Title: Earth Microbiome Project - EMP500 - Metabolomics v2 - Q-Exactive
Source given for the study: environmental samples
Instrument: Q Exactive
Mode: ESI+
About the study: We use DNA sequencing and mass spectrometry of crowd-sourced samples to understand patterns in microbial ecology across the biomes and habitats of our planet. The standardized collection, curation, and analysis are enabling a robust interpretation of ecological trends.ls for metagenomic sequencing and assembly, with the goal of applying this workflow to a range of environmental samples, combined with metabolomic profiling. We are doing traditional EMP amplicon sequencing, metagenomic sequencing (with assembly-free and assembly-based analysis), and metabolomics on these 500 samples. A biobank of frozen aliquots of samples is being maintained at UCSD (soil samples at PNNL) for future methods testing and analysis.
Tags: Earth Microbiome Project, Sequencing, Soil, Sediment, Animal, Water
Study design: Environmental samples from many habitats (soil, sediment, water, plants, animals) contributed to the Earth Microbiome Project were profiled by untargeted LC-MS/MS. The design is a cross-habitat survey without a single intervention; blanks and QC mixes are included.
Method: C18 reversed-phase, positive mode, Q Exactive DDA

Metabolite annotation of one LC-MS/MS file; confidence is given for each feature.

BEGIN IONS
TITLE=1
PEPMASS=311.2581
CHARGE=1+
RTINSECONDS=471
57.070 59 C4H9+
67.055 73 C5H7+
71.086 40 C5H11+
81.070 100 C6H9+
95.086 96 C7H11+
107.085 30 C8H11+
109.101 68 C8H13+
121.101 39
123.117 37 C9H15+
135.117 34 C10H15+
141.127 40 C9H17O+
169.122 33 C10H17O2+
183.138 49 C11H19O2+
279.232 81 C18H31O2+ loss of CH4O
END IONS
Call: The ion is C19H35O3+.

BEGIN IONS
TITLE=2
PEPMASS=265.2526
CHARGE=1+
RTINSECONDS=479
67.055 29 C5H7+
69.070 66 C5H9+
81.070 57 C6H9+
83.086 56 C6H11+
93.070 29 C7H9+
95.085 71 C7H11+
97.101 53 C7H13+
107.085 27 C8H11+
109.101 38 C8H13+
121.101 52
135.117 52 C10H15+
149.132 32 C11H17+
247.242 58 C18H31+ loss of H2O
265.252 100 C18H33O+ (precursor)
END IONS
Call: The ion is C18H33O+. Likely class: Fatty Acyls.

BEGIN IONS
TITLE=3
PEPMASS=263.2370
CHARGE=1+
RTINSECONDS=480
67.055 26 C5H7+
81.070 46 C6H9+
93.070 16 C7H9+
95.085 56 C7H11+
109.101 40 C8H13+
119.086 15 C9H11+
121.101 18
123.117 18 C9H15+
133.101 17 C10H13+
147.117 18 C11H15+
149.133 15 C11H17+
161.132 18 C12H17+
245.226 61 C18H29+ loss of H2O
263.237 100 C18H31O+ (precursor)
END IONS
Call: The ion is C18H31O+. Likely class: Fatty Acyls.

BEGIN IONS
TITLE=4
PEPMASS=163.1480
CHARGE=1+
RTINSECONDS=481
67.055 11 C5H7+ loss of C7H12
69.070 10 C5H9+ loss of C7H10
72.937 9
79.054 18 C6H7+ loss of C6H12
81.070 40 C6H9+ loss of C6H10
83.086 8 C6H11+ loss of C6H8
93.070 38 C7H9+ loss of C5H10
95.085 31 C7H11+ loss of C5H8
107.085 71 C8H11+ loss of C4H8
113.964 27
121.101 51
131.974 16
135.117 14 C10H15+ loss of C2H4
163.148 100 C12H19+ (precursor)
END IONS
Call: The ion is C12H19+.

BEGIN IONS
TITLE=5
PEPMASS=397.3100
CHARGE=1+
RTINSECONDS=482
69.070 26 C5H9+
81.070 18 C6H9+
83.086 10 C6H11+
95.085 35 C7H11+
105.070 10 C8H9+
107.085 11 C8H11+
109.101 50 C8H13+
119.085 19 C9H11+
159.117 11 C12H15+
165.164 13 C12H21+
201.127 12 C14H17O+
227.144 10 C16H19O+
245.154 20 C16H21O2+
397.308 100 C27H41O2+ (precursor)
END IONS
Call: The ion is C27H41O2+.

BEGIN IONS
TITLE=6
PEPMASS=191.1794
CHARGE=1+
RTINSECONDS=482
67.055 14 C5H7+
69.070 13 C5H9+
79.054 20 C6H7+
81.070 26 C6H9+
93.070 39 C7H9+ loss of C7H14
95.085 35 C7H11+ loss of C7H12
107.085 56 C8H11+ loss of C6H12
109.101 33 C8H13+ loss of C6H10
121.101 69
123.117 14 C9H15+ loss of C5H8
132.987 21
135.117 84 C10H15+ loss of C4H8
149.132 30 C11H17+ loss of C3H6
191.179 100 C14H23+ (precursor)
END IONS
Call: The ion is C14H23+.

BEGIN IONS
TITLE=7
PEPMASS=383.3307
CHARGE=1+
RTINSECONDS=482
81.070 12 C6H9+
83.086 11 C6H11+
95.086 24 C7H11+
105.070 14 C8H9+
107.086 11 C8H11+
109.101 11 C8H13+
133.101 10 C10H13+
145.102 10 C11H13+
147.117 13 C11H15+
159.117 13 C12H15+
161.132 11 C12H17+
253.195 9 C19H25+
365.320 27 C27H41+ loss of H2O
383.331 100 C27H43O+ (precursor)
END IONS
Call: The ion is C27H43O+. Likely class: Steroids and steroid derivatives.
Ranked candidates: CC(C)CCCC(C)C1CC(O)C2=C3C(O)CC4CC(O)CCC4(C)C3CCC21C as [M+H-2H2O]+ (0.06); 7alpha,12alpha-dihydroxy-5beta-cholestan-3-one, CC(C)CCCC(C)C1CCC2C3C(O)CC4CC(=O)CCC4(C)C3CC(O)C12C as [M+H-2H2O]+ (0.04); alfacalcidol, C=C1C(=CC=C2CCCC3(C)C2CCC3C(C)CCCC(C)C)CC(O)CC1O as [M+H-H2O]+ (0.03); not listed (0.87)

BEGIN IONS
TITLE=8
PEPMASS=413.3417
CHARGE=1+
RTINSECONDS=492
69.070 12 C5H9+
81.070 14 C6H9+
83.086 13 C6H11+
95.086 24 C7H11+
97.101 13 C7H13+
105.070 10 C8H9+
109.101 23 C8H13+
119.086 12 C9H11+
121.102 14
123.117 11 C9H15+
133.101 25 C10H13+
159.117 14 C12H15+
395.331 100 C28H43O+ loss of H2O
413.341 30 C28H45O2+ (precursor)
END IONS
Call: The ion is C28H45O2+.
Ranked candidates for C28H44O2 [M+H]+: 1alpha-hydroxyvitamin D2, C=C1C(=CC=C2CCCC3(C)C2CCC3C(C)C=CC(C)C(C)C)CC(O)CC1O (0.06); 3beta-hydroxyergosta-8,24(28)-dien-7-one, C=C(CCC(C)C1CCC2C3=C(CCC21C)C1(C)CCC(O)CC1CC3=O)C(C)C (0.05); not listed (0.89)

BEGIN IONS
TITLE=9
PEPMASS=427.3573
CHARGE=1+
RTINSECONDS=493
69.070 29 C5H9+
81.070 17 C6H9+
83.086 22 C6H11+
95.086 16 C7H11+
97.101 13 C7H13+
107.086 14 C8H11+
109.101 23 C8H13+
121.101 11
149.096 12 C10H13O+
161.132 15 C12H17+
165.091 100 C10H13O2+
205.122 14 C13H17O2+
409.348 13
427.356 50 C29H47O2+ (precursor)
END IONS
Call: Ion formula probably C29H47O2+.

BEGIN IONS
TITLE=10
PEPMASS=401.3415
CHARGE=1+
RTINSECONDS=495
67.055 17 C5H7+
69.070 18 C5H9+
81.070 18 C6H9+
93.070 15 C7H9+
95.085 26 C7H11+
105.070 29 C8H9+
107.085 15 C8H11+
109.101 16 C8H13+
119.085 23 C9H11+
133.101 16 C10H13+
137.060 51 C8H9O2+
161.133 26 C12H17+
383.330 16 C27H43O+ loss of H2O
401.342 100 C27H45O2+ (precursor)
END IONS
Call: The ion is C27H45O2+.

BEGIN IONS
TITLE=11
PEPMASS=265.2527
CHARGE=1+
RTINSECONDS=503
55.055 26 C4H7+
57.070 23 C4H9+
67.055 32 C5H7+
69.070 68 C5H9+
81.070 56 C6H9+
83.086 60 C6H11+
95.086 64 C7H11+
97.101 51 C7H13+
109.101 44 C8H13+
121.101 43
135.117 41 C10H15+
149.133 27 C11H17+
247.242 46 C18H31+ loss of H2O
265.253 100 C18H33O+ (precursor)
END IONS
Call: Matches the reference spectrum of FA 18:1: C18H34O2, ion [M+H-H2O]+.

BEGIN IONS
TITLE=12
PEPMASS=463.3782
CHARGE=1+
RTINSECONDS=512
57.070 17 C4H9+
69.070 22 C5H9+
71.086 14 C5H11+
83.086 18 C6H11+
85.101 13 C6H13+
97.101 12 C7H13+
137.060 14 C8H9O2+
139.075 30 C8H11O2+
167.070 13 C9H11O3+
177.091 100 C11H13O2+
179.070 14 C10H11O3+
403.357 14 C27H47O2+ loss of C2H4O2
427.358 13 C29H47O2+ loss of 2 H2O
445.368 42 C29H49O3+ loss of H2O
END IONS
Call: The ion is C29H51O4+.

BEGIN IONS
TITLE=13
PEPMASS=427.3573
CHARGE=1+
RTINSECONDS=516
69.070 23 C5H9+
81.070 26 C6H9+
83.086 17 C6H11+
95.086 38 C7H11+
97.065 23 C6H9O+
109.101 41 C8H13+
111.080 25 C7H11O+
119.085 24 C9H11+
123.117 21 C9H15+
133.101 23 C10H13+
147.117 23 C11H15+
391.335 21 C29H43+ loss of 2 H2O
409.347 100 C29H45O+ loss of H2O
427.356 48 C29H47O2+ (precursor)
END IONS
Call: The ion is C29H47O2+. Likely class: Steroids and steroid derivatives.

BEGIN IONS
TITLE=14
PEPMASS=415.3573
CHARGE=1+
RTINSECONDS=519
69.070 7 C5H9+
81.070 8 C6H9+
93.070 8 C7H9+
95.085 17 C7H11+
97.101 8 C7H13+
105.070 9 C8H9+
109.101 13 C8H13+
119.086 74 C9H11+
133.101 19 C10H13+
135.117 9 C10H15+
157.101 14 C12H13+
379.337 18
397.347 100 C28H45O+ loss of H2O
415.358 27 C28H47O2+ (precursor)
END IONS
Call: C28H47O2+; most likely C28H46O2 as [M+H]+. No structure assigned.
Ranked candidates for C28H46O2 [M+H]+: C=C1C(=CC=C2CCCC3(C)C2CCC3C(C)CCC(C)C(C)C)CC(O)CC1O (0.23); CC(C)CCCC(C)C1CC(=O)C2=C3C(C)CC4CC(O)CCC4(C)C3CCC21C (0.04); not listed (0.73)

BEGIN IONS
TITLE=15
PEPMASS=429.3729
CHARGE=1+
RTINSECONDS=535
69.070 9 C5H9+
81.070 10 C6H9+
83.086 8 C6H11+
95.086 19 C7H11+
97.101 9 C7H13+
105.070 8 C8H9+
109.101 15 C8H13+
121.101 8
133.101 18 C10H13+
157.101 13 C12H13+
163.111 9 C11H15O+
393.351 19 C29H45+ loss of 2 H2O
411.362 100 C29H47O+ loss of H2O
429.378 23
END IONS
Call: C29H49O2+; most likely C29H48O2 as [M+H]+. No structure assigned. Likely class: Steroids and steroid derivatives.
Ranked candidates for C29H48O2 [M+H]+: 6alpha-hydroxystigmast-4-en-3-one, CCC(CCC(C)C1CCC2C3CC(O)C4=CC(=O)CCC4(C)C3CCC12C)C(C)C (0.06); CCC(CCC(C)C1CCC2C3C(=O)C=C4CC(O)CCC4(C)C3CCC12C)C(C)C (0.06); not listed (0.88)

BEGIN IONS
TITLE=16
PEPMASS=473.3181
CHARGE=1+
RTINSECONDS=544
57.070 8 C4H9+
249.067 28 C13H14O3P+
305.130 49 C17H22O3P+
361.193 100 C21H30O3P+
417.255 31 C25H38O3P+ loss of C4H8
END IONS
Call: C29H46O3P+; most likely C29H45O3P as [M+H]+. No structure assigned. Likely class: Benzene and substituted derivatives.
Ranked candidates for C29H45O3P [M+H]+: CC(C)(C)c1ccc(OP(C)(=O)Oc2ccc(C(C)(C)C)cc2C(C)(C)C)c(C(C)(C)C)c1 (0.25); bis(2,4-ditert-butylphenyl) methyl phosphite, COP(Oc1ccc(C(C)(C)C)cc1C(C)(C)C)Oc1ccc(C(C)(C)C)cc1C(C)(C)C (0.14); Cc1cc(C(C)(C)C)c(OP(O)Oc2ccc(C(C)(C)C)cc2C(C)(C)C)c(C(C)(C)C)c1 (0.11); not listed (0.50)

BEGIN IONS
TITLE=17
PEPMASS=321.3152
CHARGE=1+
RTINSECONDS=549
55.055 20 C4H7+
57.070 26 C4H9+
67.055 16 C5H7+
69.070 57 C5H9+
81.070 35 C6H9+
83.086 52 C6H11+
95.086 46 C7H11+
97.101 48 C7H13+
109.101 34 C8H13+
111.117 24 C8H15+
123.117 16 C9H15+
135.117 19 C10H15+
303.306 28
321.315 100 C22H41O+ (precursor)
END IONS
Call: The ion is C22H41O+. Likely class: Fatty Acyls.

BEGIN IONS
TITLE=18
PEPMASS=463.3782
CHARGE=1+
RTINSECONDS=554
57.070 35 C4H9+
69.070 16 C5H9+
71.086 35 C5H11+
83.086 16 C6H11+
85.101 22 C6H13+
95.086 15 C7H11+
125.060 13 C7H9O2+
127.075 62 C7H11O2+
139.075 100 C8H11O2+
177.091 20 C11H13O2+
347.331 22 C24H43O+
417.373 19 C28H49O2+ loss of CH2O2
445.367 35 C29H49O3+ loss of H2O
463.378 29 C29H51O4+ (precursor)
END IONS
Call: The ion is C29H51O4+.

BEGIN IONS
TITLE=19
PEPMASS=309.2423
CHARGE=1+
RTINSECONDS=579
67.055 32 C5H7+
71.086 31 C5H11+
79.054 22 C6H7+
81.070 35 C6H9+
93.070 37 C7H9+
95.086 30 C7H11+
99.080 30 C6H11O+
107.085 34 C8H11+
109.101 27 C8H13+
111.080 22 C7H11O+
121.101 23
151.112 23 C10H15O+
165.128 29 C11H17O+
277.216 100 C18H29O2+ loss of CH4O
END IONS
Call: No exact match. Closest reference: FA 18:3;O ([M+H]+ 295.2268), shifted by +14.0157 (+CH2). (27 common, 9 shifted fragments) Ion C19H33O3+, neutral C19H32O3. Probably one more CH2 (methylated form or homolog); the site is not known. The formula is firmer than the structure.

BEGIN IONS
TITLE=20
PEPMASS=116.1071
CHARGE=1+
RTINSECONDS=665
67.064 4
74.061 8 C3H8NO+ loss of C3H6
74.097 100 C4H12N+ loss of C2H2O
116.107 85 C6H14NO+ (precursor)
END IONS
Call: The ion is C6H14NO+. Likely class: Carboxylic acids and derivatives.

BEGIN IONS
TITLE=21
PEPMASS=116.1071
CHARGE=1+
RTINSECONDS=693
74.060 8 C3H8NO+ loss of C3H6
74.097 100 C4H12N+ loss of C2H2O
116.107 69 C6H14NO+ (precursor)
END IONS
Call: The ion is C6H14NO+. Likely class: Carboxylic acids and derivatives.

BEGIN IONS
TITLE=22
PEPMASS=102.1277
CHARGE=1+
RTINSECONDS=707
57.070 2 C4H9+ loss of C2H7N
58.066 4 C3H8N+ loss of C3H8
59.061 1
60.081 11 C3H10N+ loss of C3H6
72.081 2 C4H10N+ loss of C2H6
74.097 11 C4H12N+ loss of C2H4
102.128 100 C6H16N+ (precursor)
END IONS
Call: The ion is C6H16N+. Likely class: Organonitrogen compounds.

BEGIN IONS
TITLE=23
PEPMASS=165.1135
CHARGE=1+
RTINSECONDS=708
59.061 9 C2H7N2+
66.034 6 C4H4N+ loss of C4H9N3
83.060 70 C4H7N2+ loss of C4H6N2
107.060 67 C6H7N2+ loss of C2H6N2
123.092 2
124.087 57 C6H10N3+ loss of C2H3N
148.087 94 C8H10N3+ loss of NH3
165.114 100 C8H13N4+ (precursor)
END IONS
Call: The ion is C8H13N4+.

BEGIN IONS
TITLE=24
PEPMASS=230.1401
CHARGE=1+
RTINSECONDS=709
58.066 1 C3H8N+
74.097 1 C4H12N+
82.065 1 C5H8N+
107.060 2 C6H7N2+
124.087 4 C6H10N3+
148.087 26 C8H10N3+ loss of C4H6N2
149.082 1
172.086 2 C10H10N3+ loss of C2H6N2
180.209 1
189.113 10 C10H13N4+ loss of C2H3N
213.113 1 C12H13N4+ loss of NH3
230.140 100 C12H16N5+ (precursor)
END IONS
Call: The ion is C12H16N5+. Likely class: Diazines.

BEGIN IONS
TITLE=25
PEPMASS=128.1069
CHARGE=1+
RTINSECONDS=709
55.055 14 C4H7+ loss of C3H7NO
58.066 17 C3H8N+ loss of C4H6O
59.061 2
60.045 2
69.070 3
70.066 3
72.081 3 C4H10N+ loss of C3H4O
83.086 66 C6H11+ loss of CH3NO
86.060 75 C4H8NO+ loss of C3H6
86.097 5 C5H12N+ loss of C2H2O
100.112 3 C6H14N+ loss of CO
116.872 2
128.107 100 C7H14NO+ (precursor)
END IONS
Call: C7H14NO+; most likely C7H13NO as [M+H]+. No structure assigned.
